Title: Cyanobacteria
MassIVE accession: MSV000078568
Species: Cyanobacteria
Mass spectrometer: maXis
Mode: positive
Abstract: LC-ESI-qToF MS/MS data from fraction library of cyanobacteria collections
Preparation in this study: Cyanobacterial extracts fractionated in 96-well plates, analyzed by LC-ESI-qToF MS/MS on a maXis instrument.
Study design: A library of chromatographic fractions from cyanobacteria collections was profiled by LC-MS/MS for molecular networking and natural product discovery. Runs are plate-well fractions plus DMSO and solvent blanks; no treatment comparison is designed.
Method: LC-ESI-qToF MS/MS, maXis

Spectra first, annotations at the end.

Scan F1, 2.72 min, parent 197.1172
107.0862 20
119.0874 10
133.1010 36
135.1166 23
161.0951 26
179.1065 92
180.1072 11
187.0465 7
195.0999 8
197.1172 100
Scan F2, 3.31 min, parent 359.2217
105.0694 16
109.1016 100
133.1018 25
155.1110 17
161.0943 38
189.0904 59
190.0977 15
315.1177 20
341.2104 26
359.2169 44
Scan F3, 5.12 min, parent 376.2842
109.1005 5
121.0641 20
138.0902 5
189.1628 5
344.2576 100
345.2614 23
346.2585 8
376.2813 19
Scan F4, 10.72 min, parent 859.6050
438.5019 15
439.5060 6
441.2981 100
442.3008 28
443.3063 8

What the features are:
F1 (197.1172): The ion is C11H17O3+.
Possible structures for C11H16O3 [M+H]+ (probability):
  0.34 Loliolide, CC1(C)CC(O)CC2(C)OC(=O)C=C12
  0.03 CC1=CC(C)(C)C2C(O)OCC2C1=O
  0.63 other
F2 (359.2217): The ion is C22H31O4+.
F3 (376.2842): C23H38NO3+; most likely C23H37NO3 as [M+H]+. No structure assigned. (p = 0.92).
Possible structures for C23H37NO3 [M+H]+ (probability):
  0.11 CCCCCCCC(CC=CCCC(=O)NCCc1ccc(O)cc1)OC (in silico)
  0.04 N-[2-(4-hydroxyphenyl)ethyl]-14-methoxytetradec-9-enamide, COCCCCC=CCCCCCCCC(=O)NCCc1ccc(O)cc1
  0.85 other
F4 (859.6050): The ion is C52H84NaO8+.
